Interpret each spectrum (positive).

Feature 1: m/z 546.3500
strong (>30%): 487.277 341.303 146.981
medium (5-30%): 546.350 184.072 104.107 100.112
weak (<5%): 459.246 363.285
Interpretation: Level 3: C26H54NO7P | [M+Na]+ | LPC 18:0 or isomer. tR 20.3 min.
Annotated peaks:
  m/z 100.112 C6H14N+
  m/z 104.107 C5H14NO+
  m/z 146.981 C2H5NaO4P+
  m/z 341.303 C21H41O3+
  m/z 487.277 C23H45NaO7P+
  m/z 546.350 C26H54NNaO7P+ precursor

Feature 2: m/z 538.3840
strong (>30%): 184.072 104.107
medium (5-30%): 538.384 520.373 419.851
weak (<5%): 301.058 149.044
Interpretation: Level 3: LPC 19:0 | C27H56NO7P | [M+H]+. tR 23.6 min.
Annotated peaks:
  m/z 104.107 C5H14NO+
  m/z 184.072 C5H15NO4P+
  m/z 520.373 C27H55NO6P+
  m/z 538.384 C27H57NO7P+ precursor

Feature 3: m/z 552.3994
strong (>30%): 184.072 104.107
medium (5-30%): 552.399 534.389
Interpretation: [M+H]+ of LPC 20:0, C28H58NO7P (rule-based lipid annotation). tR 26.2 min.
Annotated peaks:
  m/z 104.107 C5H14NO+
  m/z 184.072 C5H15NO4P+
  m/z 534.389 C28H57NO6P+
  m/z 552.399 C28H59NO7P+ precursor

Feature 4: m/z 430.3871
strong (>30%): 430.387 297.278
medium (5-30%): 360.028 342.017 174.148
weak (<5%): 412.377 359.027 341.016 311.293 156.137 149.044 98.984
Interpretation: Ion C25H52NO4+, likely [M+H]+ of C25H51NO4; structure open. tR 28.1 min.
Structure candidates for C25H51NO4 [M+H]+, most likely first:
  CCCCCCCCCCCCCCCC(=O)OC(C)CN(CC(C)O)CC(C)O (in silico), p=17%
  none of these, p=83%
Annotated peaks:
  m/z 156.137 C9H18NO+
  m/z 174.148 C9H20NO2+
  m/z 297.278 C19H37O2+
  m/z 311.293 C20H39O2+
  m/z 412.377 C25H50NO3+
  m/z 430.387 C25H52NO4+ precursor

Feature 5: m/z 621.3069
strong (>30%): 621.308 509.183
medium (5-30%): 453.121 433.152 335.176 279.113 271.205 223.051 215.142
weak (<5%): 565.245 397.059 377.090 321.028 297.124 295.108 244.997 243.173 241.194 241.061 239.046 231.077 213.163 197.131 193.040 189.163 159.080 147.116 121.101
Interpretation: Ion C33H51O7P2+, likely [M+H]+ of C33H50O7P2; structure open. tR 30.2 min.
Structure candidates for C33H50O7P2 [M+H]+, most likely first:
  CC(C)(C)c1ccc(OP2OCC3(CO2)COP(=O)(Oc2ccc(C(C)(C)C)cc2C(C)(C)C)OC3)c(C(C)(C)C)c1, p=30%
  CC(C)(C)c1ccc(OP2(=O)OCC3(CO2)COP(=O)(c2ccc(C(C)(C)C)cc2C(C)(C)C)OC3)c(C(C)(C)C)c1 (in silico), p=4%
  none of these, p=66%
Annotated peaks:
  m/z 147.116 C11H15+
  m/z 159.080 C11H11O+
  m/z 189.163 C14H21+
  m/z 213.163 C16H21+
  m/z 215.142 C15H19O+
  m/z 223.051 C11H12O3P+
  m/z 241.061 C11H14O4P+
  m/z 243.173 C17H23O+
  m/z 244.997 C5H11O7P2+
  m/z 271.205 C19H27O+
  m/z 279.113 C15H20O3P+
  m/z 295.108 C15H20O4P+
  m/z 297.124 C15H22O4P+
  m/z 321.028 C11H15O7P2+
  m/z 335.176 C19H28O3P+
  m/z 377.090 C15H23O7P2+
  m/z 397.059 C17H19O7P2+
  m/z 433.152 C19H31O7P2+
  m/z 453.121 C21H27O7P2+
  m/z 509.183 C25H35O7P2+
  m/z 565.245 C29H43O7P2+
  m/z 621.308 C33H51O7P2+ precursor

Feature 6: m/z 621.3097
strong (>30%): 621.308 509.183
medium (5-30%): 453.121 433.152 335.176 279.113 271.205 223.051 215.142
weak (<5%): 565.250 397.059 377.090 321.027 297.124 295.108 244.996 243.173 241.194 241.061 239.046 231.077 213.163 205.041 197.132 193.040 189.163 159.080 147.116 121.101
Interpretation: Ion C33H51O7P2+, likely [M+H]+ of C33H50O7P2; structure open. tR 31.3 min.
Structure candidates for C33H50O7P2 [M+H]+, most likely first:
  CC(C)(C)c1ccc(OP2OCC3(CO2)COP(=O)(Oc2ccc(C(C)(C)C)cc2C(C)(C)C)OC3)c(C(C)(C)C)c1, p=30%
  CC(C)(C)c1ccc(OP2(=O)OCC3(CO2)COP(=O)(c2ccc(C(C)(C)C)cc2C(C)(C)C)OC3)c(C(C)(C)C)c1 (in silico), p=4%
  none of these, p=66%
Annotated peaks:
  m/z 147.116 C11H15+
  m/z 159.080 C11H11O+
  m/z 213.163 C16H21+
  m/z 215.142 C15H19O+
  m/z 223.051 C11H12O3P+
  m/z 241.061 C11H14O4P+
  m/z 241.194 C18H25+
  m/z 243.173 C17H23O+
  m/z 244.996 C5H11O7P2+
  m/z 271.205 C19H27O+
  m/z 279.113 C15H20O3P+
  m/z 295.108 C15H20O4P+
  m/z 297.124 C15H22O4P+
  m/z 321.027 C11H15O7P2+
  m/z 335.176 C19H28O3P+
  m/z 377.090 C15H23O7P2+
  m/z 397.059 C17H19O7P2+
  m/z 433.152 C19H31O7P2+
  m/z 453.121 C21H27O7P2+
  m/z 509.183 C25H35O7P2+
  m/z 621.308 C33H51O7P2+ precursor

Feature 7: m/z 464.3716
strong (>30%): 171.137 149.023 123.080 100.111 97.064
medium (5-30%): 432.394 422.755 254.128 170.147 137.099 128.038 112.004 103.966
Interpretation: Best ion formula, uncertain: C28H50NO4+. tR 34.3 min.
Annotated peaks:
  m/z 97.064 C6H9O+
  m/z 100.111 C6H14N+
  m/z 123.080 C8H11O+
  m/z 149.023 C8H5O3+
  m/z 171.137 C10H19O2+

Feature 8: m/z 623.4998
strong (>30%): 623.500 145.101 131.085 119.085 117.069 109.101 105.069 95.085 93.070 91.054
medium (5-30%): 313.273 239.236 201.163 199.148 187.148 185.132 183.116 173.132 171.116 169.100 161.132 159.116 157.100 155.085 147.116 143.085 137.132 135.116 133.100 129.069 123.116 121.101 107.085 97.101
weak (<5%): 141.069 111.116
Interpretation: Ion formula C41H67O4+; adduct and structure open. Class: Glycerolipids. tR 34.8 min.
Annotated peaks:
  m/z 91.054 C7H7+
  m/z 93.070 C7H9+
  m/z 95.085 C7H11+
  m/z 97.101 C7H13+
  m/z 105.069 C8H9+
  m/z 107.085 C8H11+
  m/z 109.101 C8H13+
  m/z 111.116 C8H15+
  m/z 117.069 C9H9+
  m/z 119.085 C9H11+
  m/z 121.101 C9H13+
  m/z 123.116 C9H15+
  m/z 129.069 C10H9+
  m/z 131.085 C10H11+
  m/z 133.100 C10H13+
  m/z 135.116 C10H15+
  m/z 137.132 C10H17+
  m/z 141.069 C11H9+
  m/z 143.085 C11H11+
  m/z 145.101 C11H13+
  m/z 147.116 C11H15+
  m/z 155.085 C12H11+
  m/z 157.100 C12H13+
  m/z 159.116 C12H15+
  m/z 161.132 C12H17+
  m/z 169.100 C13H13+
  m/z 171.116 C13H15+
  m/z 173.132 C13H17+
  m/z 183.116 C14H15+
  m/z 185.132 C14H17+
  m/z 187.148 C14H19+
  m/z 199.148 C15H19+
  m/z 201.163 C15H21+
  m/z 239.236 C16H31O+
  m/z 313.273 C19H37O3+
  m/z 623.500 C41H67O4+ precursor

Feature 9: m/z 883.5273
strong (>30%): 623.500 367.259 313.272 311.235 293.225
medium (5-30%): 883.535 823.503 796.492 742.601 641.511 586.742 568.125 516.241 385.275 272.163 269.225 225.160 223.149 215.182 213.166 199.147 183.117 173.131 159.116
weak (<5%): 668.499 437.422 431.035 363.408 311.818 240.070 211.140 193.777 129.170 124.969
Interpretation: [M+H]+ of PI 38:6, C47H79O13P. tR 34.9 min.
Annotated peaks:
  m/z 159.116 C12H15+
  m/z 173.131 C13H17+
  m/z 183.117 C14H15+
  m/z 199.147 C15H19+
  m/z 225.160 C10H26O3P+
  m/z 269.225 C20H29+
  m/z 293.225 C22H29+
  m/z 311.235 C22H31O+
  m/z 313.272 C19H37O3+
  m/z 367.259 C18H40O5P+
  m/z 883.535 C47H80O13P+ precursor

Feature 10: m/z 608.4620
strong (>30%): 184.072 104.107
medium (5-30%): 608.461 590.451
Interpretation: Fragments are those of a lysophosphatidylcholine. Mass fits LPC 24:0, C32H66NO7P, as [M+H]+. Branching and the place of the chain on the backbone are not determined. tR 41.4 min.
Annotated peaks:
  m/z 104.107 C5H14NO+
  m/z 184.072 C5H15NO4P+
  m/z 590.451 C32H65NO6P+
  m/z 608.461 C32H67NO7P+ precursor

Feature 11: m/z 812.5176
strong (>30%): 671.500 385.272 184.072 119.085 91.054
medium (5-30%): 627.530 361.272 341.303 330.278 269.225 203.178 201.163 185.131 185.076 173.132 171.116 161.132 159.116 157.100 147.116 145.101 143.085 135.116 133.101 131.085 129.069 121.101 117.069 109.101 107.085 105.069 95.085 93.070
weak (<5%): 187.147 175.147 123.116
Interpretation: Ion formula C47H75NO8P+; adduct and structure open. tR 44.0 min.
Annotated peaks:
  m/z 91.054 C7H7+
  m/z 93.070 C7H9+
  m/z 95.085 C7H11+
  m/z 105.069 C8H9+
  m/z 107.085 C8H11+
  m/z 109.101 C8H13+
  m/z 117.069 C9H9+
  m/z 119.085 C9H11+
  m/z 121.101 C9H13+
  m/z 123.116 C9H15+
  m/z 129.069 C10H9+
  m/z 131.085 C10H11+
  m/z 133.101 C10H13+
  m/z 135.116 C10H15+
  m/z 143.085 C11H11+
  m/z 145.101 C11H13+
  m/z 147.116 C11H15+
  m/z 157.100 C12H13+
  m/z 159.116 C12H15+
  m/z 161.132 C12H17+
  m/z 171.116 C13H15+
  m/z 173.132 C13H17+
  m/z 175.147 C13H19+
  m/z 184.072 C5H15NO4P+
  m/z 185.131 C14H17+
  m/z 187.147 C14H19+
  m/z 201.163 C15H21+
  m/z 203.178 C15H23+
  m/z 269.225 C20H29+
  m/z 330.278 C22H36NO+
  m/z 341.303 C21H41O3+
  m/z 361.272 C23H37O3+
  m/z 385.272 C25H37O3+
  m/z 627.530 C41H71O4+
  m/z 671.500 C45H67O4+

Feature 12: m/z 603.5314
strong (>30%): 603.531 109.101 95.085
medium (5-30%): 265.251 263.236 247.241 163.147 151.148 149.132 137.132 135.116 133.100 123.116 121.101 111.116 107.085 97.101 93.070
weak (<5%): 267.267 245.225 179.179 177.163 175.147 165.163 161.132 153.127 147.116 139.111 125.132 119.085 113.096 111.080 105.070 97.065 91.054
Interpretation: Ion C39H71O4+, likely [M+H-H2O]+ of C39H72O5; structure open. tR 44.6 min.
Annotated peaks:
  m/z 91.054 C7H7+
  m/z 93.070 C7H9+
  m/z 95.085 C7H11+
  m/z 97.065 C6H9O+
  m/z 97.101 C7H13+
  m/z 107.085 C8H11+
  m/z 109.101 C8H13+
  m/z 111.080 C7H11O+
  m/z 111.116 C8H15+
  m/z 119.085 C9H11+
  m/z 121.101 C9H13+
  m/z 123.116 C9H15+
  m/z 125.132 C9H17+
  m/z 133.100 C10H13+
  m/z 135.116 C10H15+
  m/z 137.132 C10H17+
  m/z 147.116 C11H15+
  m/z 149.132 C11H17+
  m/z 151.148 C11H19+
  m/z 153.127 C10H17O+
  m/z 161.132 C12H17+
  m/z 163.147 C12H19+
  m/z 165.163 C12H21+
  m/z 175.147 C13H19+
  m/z 177.163 C13H21+
  m/z 247.241 C18H31+
  m/z 263.236 C18H31O+
  m/z 265.251 C18H33O+
  m/z 267.267 C18H35O+
  m/z 603.531 C39H71O4+ precursor

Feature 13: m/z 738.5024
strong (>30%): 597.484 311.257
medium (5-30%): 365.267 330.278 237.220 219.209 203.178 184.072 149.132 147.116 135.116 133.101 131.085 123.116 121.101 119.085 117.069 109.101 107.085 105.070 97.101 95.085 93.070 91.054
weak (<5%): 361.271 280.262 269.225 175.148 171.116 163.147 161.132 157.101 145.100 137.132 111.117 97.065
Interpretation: Ion formula C41H73NO8P+; adduct and structure open. tR 44.8 min.
Annotated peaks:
  m/z 91.054 C7H7+
  m/z 93.070 C7H9+
  m/z 95.085 C7H11+
  m/z 97.101 C7H13+
  m/z 105.070 C8H9+
  m/z 107.085 C8H11+
  m/z 109.101 C8H13+
  m/z 117.069 C9H9+
  m/z 119.085 C9H11+
  m/z 121.101 C9H13+
  m/z 123.116 C9H15+
  m/z 131.085 C10H11+
  m/z 133.101 C10H13+
  m/z 135.116 C10H15+
  m/z 137.132 C10H17+
  m/z 147.116 C11H15+
  m/z 149.132 C11H17+
  m/z 171.116 C13H15+
  m/z 184.072 C5H15NO4P+
  m/z 203.178 C15H23+
  m/z 219.209 C16H27+
  m/z 237.220 C16H29O+
  m/z 269.225 C20H29+
  m/z 311.257 C19H35O3+
  m/z 330.278 C22H36NO+
  m/z 365.267 C22H37O4+
  m/z 597.484 C39H65O4+

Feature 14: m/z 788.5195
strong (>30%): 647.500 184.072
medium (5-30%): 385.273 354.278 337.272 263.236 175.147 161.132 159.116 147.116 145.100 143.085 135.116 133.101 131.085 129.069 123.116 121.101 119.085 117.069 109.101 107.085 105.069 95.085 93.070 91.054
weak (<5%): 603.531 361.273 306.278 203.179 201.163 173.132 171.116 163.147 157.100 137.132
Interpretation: Ion formula C45H75NO8P+; adduct and structure open. tR 45.1 min.
Annotated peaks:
  m/z 91.054 C7H7+
  m/z 93.070 C7H9+
  m/z 95.085 C7H11+
  m/z 105.069 C8H9+
  m/z 107.085 C8H11+
  m/z 109.101 C8H13+
  m/z 117.069 C9H9+
  m/z 119.085 C9H11+
  m/z 121.101 C9H13+
  m/z 123.116 C9H15+
  m/z 129.069 C10H9+
  m/z 131.085 C10H11+
  m/z 133.101 C10H13+
  m/z 135.116 C10H15+
  m/z 137.132 C10H17+
  m/z 143.085 C11H11+
  m/z 145.100 C11H13+
  m/z 147.116 C11H15+
  m/z 157.100 C12H13+
  m/z 159.116 C12H15+
  m/z 161.132 C12H17+
  m/z 171.116 C13H15+
  m/z 175.147 C13H19+
  m/z 184.072 C5H15NO4P+
  m/z 263.236 C18H31O+
  m/z 337.272 C21H37O3+
  m/z 354.278 C24H36NO+
  m/z 361.273 C23H37O3+
  m/z 385.273 C25H37O3+
  m/z 603.531 C39H71O4+
  m/z 647.500 C43H67O4+

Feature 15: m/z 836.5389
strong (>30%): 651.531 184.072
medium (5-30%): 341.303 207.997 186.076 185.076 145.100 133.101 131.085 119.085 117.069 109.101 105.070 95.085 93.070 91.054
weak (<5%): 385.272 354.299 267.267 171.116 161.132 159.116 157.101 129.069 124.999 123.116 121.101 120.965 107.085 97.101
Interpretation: Ion C46H79NO10P+, likely [M+H]+ of C46H78NO10P; structure open. tR 47.5 min.
Annotated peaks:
  m/z 91.054 C7H7+
  m/z 93.070 C7H9+
  m/z 95.085 C7H11+
  m/z 105.070 C8H9+
  m/z 109.101 C8H13+
  m/z 117.069 C9H9+
  m/z 119.085 C9H11+
  m/z 121.101 C9H13+
  m/z 124.999 C2H6O4P+
  m/z 131.085 C10H11+
  m/z 133.101 C10H13+
  m/z 145.100 C11H13+
  m/z 159.116 C12H15+
  m/z 184.072 C5H15NO4P+
  m/z 341.303 C21H41O3+
  m/z 385.272 C25H37O3+

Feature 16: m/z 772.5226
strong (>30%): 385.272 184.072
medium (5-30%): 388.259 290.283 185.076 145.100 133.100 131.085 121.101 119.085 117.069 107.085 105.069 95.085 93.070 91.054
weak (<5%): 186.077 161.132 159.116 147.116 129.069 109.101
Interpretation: Ion formula C45H75NO7P+; adduct and structure open. tR 48.2 min.
Annotated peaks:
  m/z 91.054 C7H7+
  m/z 93.070 C7H9+
  m/z 95.085 C7H11+
  m/z 105.069 C8H9+
  m/z 107.085 C8H11+
  m/z 109.101 C8H13+
  m/z 117.069 C9H9+
  m/z 119.085 C9H11+
  m/z 121.101 C9H13+
  m/z 131.085 C10H11+
  m/z 133.100 C10H13+
  m/z 145.100 C11H13+
  m/z 159.116 C12H15+
  m/z 184.072 C5H15NO4P+
  m/z 290.283 C20H36N+
  m/z 388.259 C20H39NO4P+

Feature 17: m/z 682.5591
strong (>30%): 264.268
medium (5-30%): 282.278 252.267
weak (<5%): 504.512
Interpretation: Ion C40H76NO7+, likely [M+H-H2O]+ of C40H77NO8; structure open. tR 48.6 min.
Annotated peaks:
  m/z 252.267 C17H34N+
  m/z 264.268 C18H34N+
  m/z 282.278 C18H36NO+
  m/z 504.512 C34H66NO+

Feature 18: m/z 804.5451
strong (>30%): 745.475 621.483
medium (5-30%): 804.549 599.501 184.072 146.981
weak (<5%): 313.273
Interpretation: Ion C44H80NNaO8P+, likely [M+Na]+ of C44H80NO8P; structure open. tR 49.2 min.
Annotated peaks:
  m/z 146.981 C2H5NaO4P+
  m/z 313.273 C19H37O3+
  m/z 745.475 C41H71NaO8P+
  m/z 804.549 C44H80NNaO8P+ precursor

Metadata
Sample origin: Mus musculus
Instrument: LTQ Orbitrap Velos Pro
Method: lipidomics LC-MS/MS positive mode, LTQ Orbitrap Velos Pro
Material: lung
Time: 2 days
Data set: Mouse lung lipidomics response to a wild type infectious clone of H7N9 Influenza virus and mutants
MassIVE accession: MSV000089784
